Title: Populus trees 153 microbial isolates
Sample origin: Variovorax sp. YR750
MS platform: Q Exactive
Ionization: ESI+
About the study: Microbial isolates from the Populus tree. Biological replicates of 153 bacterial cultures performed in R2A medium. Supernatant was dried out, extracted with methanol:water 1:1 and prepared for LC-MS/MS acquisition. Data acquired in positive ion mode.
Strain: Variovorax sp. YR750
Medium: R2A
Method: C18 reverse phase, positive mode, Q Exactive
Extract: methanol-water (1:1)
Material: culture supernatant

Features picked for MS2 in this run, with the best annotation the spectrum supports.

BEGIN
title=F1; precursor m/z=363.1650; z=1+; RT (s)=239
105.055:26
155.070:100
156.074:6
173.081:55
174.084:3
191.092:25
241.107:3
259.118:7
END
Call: Ion formula C16H27O9+; adduct and structure open. Likely class: Carboxylic acids and derivatives. (p = 0.98).
Peak assignments: 105.055 C4H9O3+; 155.070 C8H11O3+; 173.081 C8H13O4+; 191.092 C8H15O5+; 259.118 C12H19O6+

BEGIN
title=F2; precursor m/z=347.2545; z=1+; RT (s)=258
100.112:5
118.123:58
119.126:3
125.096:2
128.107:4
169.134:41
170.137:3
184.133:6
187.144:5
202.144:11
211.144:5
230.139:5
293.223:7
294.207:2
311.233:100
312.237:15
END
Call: Ion C17H35N2O5+, likely [M+H]+ of C17H34N2O5; structure open. Likely class: Carboxylic acids and derivatives. (p = 0.99).
Peak assignments: 100.112 C6H14N+; 118.123 C6H16NO+; 169.134 C9H17N2O+; 184.133 C10H18NO2+; 187.144 C9H19N2O2+; 202.144 C10H20NO3+; 230.139 C11H20NO4+; 293.223 C17H29N2O2+ (3 H2O lost); 311.233 C17H31N2O3+ (2 H2O lost)

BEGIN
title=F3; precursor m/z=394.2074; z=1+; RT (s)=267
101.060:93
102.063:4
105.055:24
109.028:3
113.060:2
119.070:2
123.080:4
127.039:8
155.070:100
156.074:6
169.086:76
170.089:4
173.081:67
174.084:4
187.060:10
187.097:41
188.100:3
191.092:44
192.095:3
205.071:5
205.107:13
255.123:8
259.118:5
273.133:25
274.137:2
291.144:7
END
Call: Ion C17H32NO9+, likely [M+NH4]+ of C17H28O9; structure open. Likely class: Carboxylic acids and derivatives. (p = 0.91).
Possible structures for C17H28O9 [M+NH4]+ (probability): CCC(O)CC(=O)OC(C)CC(=O)OC(C)CC(=O)OC(C)CC(=O)O (in silico) (0.09); COC(=O)CC(C)OC(=O)CC(C)OC(=O)CC(C)OC(=O)CC(C)O (in silico) (0.03); something else (0.88)
Peak assignments: 101.060 C5H9O2+; 105.055 C4H9O3+; 127.039 C6H7O3+; 155.070 C8H11O3+; 169.086 C9H13O3+; 173.081 C8H13O4+; 187.060 C8H11O5+; 187.097 C9H15O4+; 191.092 C8H15O5+; 205.071 C8H13O6+; 205.107 C9H17O5+; 259.118 C12H19O6+; 273.133 C13H21O6+; 291.144 C13H23O7+

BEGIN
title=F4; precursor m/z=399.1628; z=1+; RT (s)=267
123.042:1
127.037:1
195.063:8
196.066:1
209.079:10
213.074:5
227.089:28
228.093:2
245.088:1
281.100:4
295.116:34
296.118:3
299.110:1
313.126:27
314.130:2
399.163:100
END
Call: Ion C17H28NaO9+, likely [M+Na]+ of C17H28O9; structure open. Likely class: Carboxylic acids and derivatives. (p = 0.98).
Possible structures for C17H28O9 [M+Na]+ (probability): COC(=O)CC(C)OC(=O)CC(C)OC(=O)CC(C)OC(=O)CC(C)O (in silico) (0.20); something else (0.80)
Peak assignments: 195.063 C8H12NaO4+; 209.079 C9H14NaO4+; 213.074 C8H14NaO5+; 227.089 C9H16NaO5+; 281.100 C12H18NaO6+; 295.116 C13H20NaO6+; 313.126 C13H22NaO7+ (C4H6O2 lost); 399.163 precursor

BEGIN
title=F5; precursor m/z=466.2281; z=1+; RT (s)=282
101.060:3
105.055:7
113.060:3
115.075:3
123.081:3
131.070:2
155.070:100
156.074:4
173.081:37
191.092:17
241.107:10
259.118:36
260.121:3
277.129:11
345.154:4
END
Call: Ion C20H36NO11+, likely [M+NH4]+ of C20H32O11; structure open. Likely class: Carboxylic acids and derivatives. (p = 0.99).
Possible structures for C20H32O11 [M+NH4]+ (probability): CC(O)CC(=O)OC(C)CC(=O)OC(C)CC(=O)OC(C)CC(=O)OC(C)CC(=O)O (0.38); something else (0.62)
Peak assignments: 105.055 C4H9O3+; 155.070 C8H11O3+; 173.081 C8H13O4+; 191.092 C8H15O5+; 241.107 C12H17O5+; 259.118 C12H19O6+; 277.129 C12H21O7+; 345.154 C16H25O8+

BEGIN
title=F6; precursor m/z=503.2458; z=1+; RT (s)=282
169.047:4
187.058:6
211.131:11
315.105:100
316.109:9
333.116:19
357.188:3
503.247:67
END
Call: Ion C22H40NaO11+, likely [M+Na]+ of C22H40O11; structure open. Likely class: Fatty Acyls. (p = 1.00).
Possible structures for C22H40O11 [M+Na]+ (probability): CCCCCCCC(CC(=O)O)OC1OC(C)C(O)C(OC2OC(C)C(O)C(O)C2O)C1O (0.13); CCCCCCCC(CC(=O)O)OC1OC(C)C(O)C(O)C1OC1OC(C)C(O)C(O)C1O (0.12); something else (0.75)
Peak assignments: 169.047 C6H10NaO4+; 187.058 C6H12NaO5+; 211.131 C10H20NaO3+; 315.105 C12H20NaO8+; 333.116 C12H22NaO9+; 503.247 precursor

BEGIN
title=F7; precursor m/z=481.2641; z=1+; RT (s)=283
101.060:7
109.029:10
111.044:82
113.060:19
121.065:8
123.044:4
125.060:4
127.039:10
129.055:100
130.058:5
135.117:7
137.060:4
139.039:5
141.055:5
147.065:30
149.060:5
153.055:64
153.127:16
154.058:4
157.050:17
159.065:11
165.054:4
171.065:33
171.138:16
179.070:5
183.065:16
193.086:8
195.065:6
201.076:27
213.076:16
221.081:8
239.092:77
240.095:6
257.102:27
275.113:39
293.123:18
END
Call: Ion C22H41O11+, likely [M+H]+ of C22H40O11; structure open. (p = 0.99).
Possible structures for C22H40O11 [M+H]+ (probability): CCCCCCCC(CC(=O)O)OC1OC(C)C(O)C(O)C1OC1OC(C)C(O)C(O)C1O (0.16); something else (0.84)
Peak assignments: 101.060 C5H9O2+; 109.029 C6H5O2+; 111.044 C6H7O2+; 113.060 C6H9O2+; 121.065 C8H9O+; 123.044 C7H7O2+; 125.060 C7H9O2+; 127.039 C6H7O3+; 129.055 C6H9O3+; 135.117 C10H15+; 137.060 C8H9O2+; 139.039 C7H7O3+; 141.055 C7H9O3+; 147.065 C6H11O4+; 149.060 C9H9O2+; 153.055 C8H9O3+; 153.127 C10H17O+; 157.050 C7H9O4+; 159.065 C7H11O4+; 165.054 C9H9O3+; 171.065 C8H11O4+; 171.138 C10H19O2+; 179.070 C10H11O3+; 183.065 C9H11O4+; 193.086 C11H13O3+; 195.065 C10H11O4+; 201.076 C9H13O5+; 213.076 C10H13O5+; 221.081 C12H13O4+; 239.092 C12H15O5+; 257.102 C12H17O6+; 275.113 C12H19O7+; 293.123 C12H21O8+

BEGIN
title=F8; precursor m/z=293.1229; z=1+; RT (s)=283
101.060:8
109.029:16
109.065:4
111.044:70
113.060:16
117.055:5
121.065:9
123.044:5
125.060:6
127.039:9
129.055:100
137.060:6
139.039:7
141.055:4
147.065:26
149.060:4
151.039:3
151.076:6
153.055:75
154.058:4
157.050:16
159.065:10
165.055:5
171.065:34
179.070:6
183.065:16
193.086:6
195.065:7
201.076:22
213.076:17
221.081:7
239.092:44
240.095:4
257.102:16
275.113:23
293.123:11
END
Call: Ion formula C12H21O8+; adduct and structure open. (p = 0.97) Co-elutes with F7, which gives this ion as a fragment: possibly formed in the source.
Peak assignments: 101.060 C5H9O2+; 109.029 C6H5O2+; 111.044 C6H7O2+; 113.060 C6H9O2+; 117.055 C5H9O3+; 121.065 C8H9O+; 123.044 C7H7O2+; 125.060 C7H9O2+; 127.039 C6H7O3+; 129.055 C6H9O3+; 137.060 C8H9O2+; 139.039 C7H7O3+; 141.055 C7H9O3+; 147.065 C6H11O4+; 151.076 C9H11O2+; 153.055 C8H9O3+; 157.050 C7H9O4+; 159.065 C7H11O4+; 165.055 C9H9O3+; 171.065 C8H11O4+; 179.070 C10H11O3+; 183.065 C9H11O4+; 193.086 C11H13O3+; 195.065 C10H11O4+ (C2H10O4 lost); 201.076 C9H13O5+ (C3H8O3 lost); 213.076 C10H13O5+ (C2H8O3 lost); 221.081 C12H13O4+ (H8O4 lost); 239.092 C12H15O5+ (3 H2O lost); 257.102 C12H17O6+ (2 H2O lost); 275.113 C12H19O7+ (H2O lost); 293.123 precursor

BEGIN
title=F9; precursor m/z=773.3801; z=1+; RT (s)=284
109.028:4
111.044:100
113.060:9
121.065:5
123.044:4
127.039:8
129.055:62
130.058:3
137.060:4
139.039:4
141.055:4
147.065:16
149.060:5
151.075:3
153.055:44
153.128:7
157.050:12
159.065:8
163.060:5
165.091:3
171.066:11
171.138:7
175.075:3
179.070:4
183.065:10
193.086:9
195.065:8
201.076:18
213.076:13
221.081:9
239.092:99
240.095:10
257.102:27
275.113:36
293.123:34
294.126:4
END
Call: Ion formula C34H61O19+; adduct and structure open. (p = 0.99).
Peak assignments: 111.044 C6H7O2+; 113.060 C6H9O2+; 121.065 C8H9O+; 127.039 C6H7O3+; 129.055 C6H9O3+; 137.060 C8H9O2+; 147.065 C6H11O4+; 149.060 C9H9O2+; 153.055 C8H9O3+; 153.128 C10H17O+; 157.050 C7H9O4+; 159.065 C7H11O4+; 163.060 C6H11O5+; 171.066 C8H11O4+; 171.138 C10H19O2+; 183.065 C9H11O4+; 193.086 C11H13O3+; 195.065 C10H11O4+; 201.076 C9H13O5+; 213.076 C10H13O5+; 221.081 C12H13O4+; 239.092 C12H15O5+; 257.102 C12H17O6+; 275.113 C12H19O7+; 293.123 C12H21O8+

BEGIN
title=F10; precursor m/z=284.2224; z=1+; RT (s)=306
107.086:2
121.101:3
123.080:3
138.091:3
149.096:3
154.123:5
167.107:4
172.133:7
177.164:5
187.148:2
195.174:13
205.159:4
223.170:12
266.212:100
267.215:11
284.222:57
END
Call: Ion C16H30NO3+, likely [M+H]+ of C16H29NO3; structure open. (p = 0.86).
Peak assignments: 154.123 C9H16NO+; 172.133 C9H18NO2+; 177.164 C13H21+; 195.174 C13H23O+ (C3H7NO2 lost); 223.170 C14H23O2+ (C2H7NO lost); 266.212 C16H28NO2+ (H2O lost); 284.222 precursor

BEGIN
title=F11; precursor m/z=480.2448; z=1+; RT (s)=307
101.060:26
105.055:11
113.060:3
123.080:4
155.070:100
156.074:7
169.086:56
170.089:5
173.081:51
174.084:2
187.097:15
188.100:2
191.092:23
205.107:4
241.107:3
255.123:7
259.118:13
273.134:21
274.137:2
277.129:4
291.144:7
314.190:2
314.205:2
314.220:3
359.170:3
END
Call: Ion C21H38NO11+, likely [M+NH4]+ of C21H34O11; structure open. Likely class: Carboxylic acids and derivatives. (p = 0.95).
Possible structures for C21H34O11 [M+NH4]+ (probability): COC(=O)CC(C)OC(=O)CC(C)OC(=O)CC(C)OC(=O)CC(C)OC(=O)CC(C)O (in silico) (0.13); something else (0.87)
Peak assignments: 101.060 C5H9O2+; 105.055 C4H9O3+; 155.070 C8H11O3+; 169.086 C9H13O3+; 173.081 C8H13O4+; 187.097 C9H15O4+; 191.092 C8H15O5+; 205.107 C9H17O5+; 255.123 C13H19O5+; 259.118 C12H19O6+; 273.134 C13H21O6+; 277.129 C12H21O7+; 291.144 C13H23O7+

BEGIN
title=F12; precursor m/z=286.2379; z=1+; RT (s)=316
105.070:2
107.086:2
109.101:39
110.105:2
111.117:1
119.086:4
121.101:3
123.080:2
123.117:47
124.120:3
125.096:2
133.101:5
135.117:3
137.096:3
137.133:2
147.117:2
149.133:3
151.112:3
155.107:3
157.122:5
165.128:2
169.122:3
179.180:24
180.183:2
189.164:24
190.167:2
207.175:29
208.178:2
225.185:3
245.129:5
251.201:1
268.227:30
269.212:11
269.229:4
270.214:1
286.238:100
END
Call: Ion formula C16H32NO3+; adduct and structure open. (p = 1.00).
Peak assignments: 105.070 C8H9+; 107.086 C8H11+; 109.101 C8H13+; 119.086 C9H11+; 121.101 C9H13+; 123.080 C8H11O+; 123.117 C9H15+; 133.101 C10H13+; 135.117 C10H15+; 137.096 C9H13O+; 149.133 C11H17+; 151.112 C10H15O+; 155.107 C9H15O2+; 157.122 C9H17O2+; 169.122 C10H17O2+; 179.180 C13H23+; 189.164 C14H21+ (C2H11NO3 lost); 207.175 C14H23O+ (C2H9NO2 lost); 225.185 C14H25O2+ (C2H7NO lost); 268.227 C16H30NO2+ (H2O lost); 269.212 C16H29O3+ (NH3 lost); 286.238 precursor

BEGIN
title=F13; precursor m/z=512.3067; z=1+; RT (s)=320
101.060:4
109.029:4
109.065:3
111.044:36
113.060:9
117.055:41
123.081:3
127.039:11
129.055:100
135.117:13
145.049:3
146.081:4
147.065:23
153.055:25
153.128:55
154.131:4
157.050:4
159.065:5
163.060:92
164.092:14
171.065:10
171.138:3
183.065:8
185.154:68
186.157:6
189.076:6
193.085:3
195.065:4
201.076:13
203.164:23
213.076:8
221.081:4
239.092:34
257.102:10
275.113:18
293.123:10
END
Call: Ion C23H46NO11+, likely [M+NH4]+ of C23H42O11; structure open. Likely class: Fatty Acyls. (p = 1.00).
Peak assignments: 111.044 C6H7O2+; 113.060 C6H9O2+; 117.055 C5H9O3+; 127.039 C6H7O3+; 129.055 C6H9O3+; 135.117 C10H15+; 147.065 C6H11O4+; 153.055 C8H9O3+; 153.128 C10H17O+; 157.050 C7H9O4+; 159.065 C7H11O4+; 163.060 C6H11O5+; 164.092 C6H14NO4+; 171.065 C8H11O4+; 183.065 C9H11O4+; 185.154 C11H21O2+; 189.076 C8H13O5+; 195.065 C10H11O4+; 201.076 C9H13O5+; 203.164 C11H23O3+; 213.076 C10H13O5+; 239.092 C12H15O5+; 257.102 C12H17O6+; 275.113 C12H19O7+; 293.123 C12H21O8+

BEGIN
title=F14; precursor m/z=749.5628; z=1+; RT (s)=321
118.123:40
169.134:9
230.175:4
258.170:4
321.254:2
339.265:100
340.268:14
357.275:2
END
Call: Ion formula C38H77N4O10+; adduct and structure open. Likely class: Carboxylic acids and derivatives. (p = 0.95).
Possible structures for C19H38N2O5 [2M+H]+ (probability): CCCCCCCC(O)CC(=O)NC(CO)C(=O)NC(CO)CC(C)C (0.30); something else (0.70)
Peak assignments: 118.123 C6H16NO+; 169.134 C9H17N2O+; 258.170 C13H24NO4+; 339.265 C19H35N2O3+

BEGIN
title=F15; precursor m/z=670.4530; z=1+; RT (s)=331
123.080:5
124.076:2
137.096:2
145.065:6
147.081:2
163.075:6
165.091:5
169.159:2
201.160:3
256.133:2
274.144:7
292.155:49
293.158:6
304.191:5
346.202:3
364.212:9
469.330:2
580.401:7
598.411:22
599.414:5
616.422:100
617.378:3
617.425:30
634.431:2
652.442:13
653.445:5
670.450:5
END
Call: Tentative composition C36H64NO10+. (p = 0.88).
Peak assignments: 123.080 C8H11O+; 145.065 C10H9O+; 163.075 C10H11O2+; 165.091 C10H13O2+; 274.144 C16H20NO3+; 292.155 C16H22NO4+; 304.191 C18H26NO3+; 364.212 C20H30NO5+; 580.401 C36H54NO5+ (H10O5 lost); 598.411 C36H56NO6+ (H8O4 lost); 616.422 C36H58NO7+ (3 H2O lost); 652.442 C36H62NO9+ (H2O lost); 670.450 precursor

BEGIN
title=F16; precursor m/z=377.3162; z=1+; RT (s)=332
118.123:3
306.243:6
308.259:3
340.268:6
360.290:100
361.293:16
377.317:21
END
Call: Ion formula C23H41N2O2+; adduct and structure open. (p = 1.00).
Peak assignments: 306.243 C19H32NO2+ (C4H9N lost); 360.290 C23H38NO2+ (NH3 lost); 377.317 precursor

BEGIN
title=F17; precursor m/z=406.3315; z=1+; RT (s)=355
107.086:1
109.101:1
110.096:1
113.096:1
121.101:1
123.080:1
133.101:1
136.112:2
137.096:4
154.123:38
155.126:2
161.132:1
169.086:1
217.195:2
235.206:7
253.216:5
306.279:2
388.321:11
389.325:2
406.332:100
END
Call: Ion formula C25H44NO3+; adduct and structure open. (p = 0.99).
Peak assignments: 136.112 C9H14N+; 137.096 C9H13O+; 154.123 C9H16NO+; 217.195 C16H25+; 235.206 C16H27O+; 253.216 C16H29O2+; 306.279 C20H36NO+; 388.321 C25H42NO2+ (H2O lost); 406.332 precursor

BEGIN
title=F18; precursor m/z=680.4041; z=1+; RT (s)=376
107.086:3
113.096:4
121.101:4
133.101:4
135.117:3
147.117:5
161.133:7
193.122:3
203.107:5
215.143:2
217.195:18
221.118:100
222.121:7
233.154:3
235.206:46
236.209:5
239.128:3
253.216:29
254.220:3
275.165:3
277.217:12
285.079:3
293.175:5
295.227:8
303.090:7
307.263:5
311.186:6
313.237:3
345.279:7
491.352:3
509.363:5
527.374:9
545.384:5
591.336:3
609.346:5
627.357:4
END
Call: No confident match or formula.
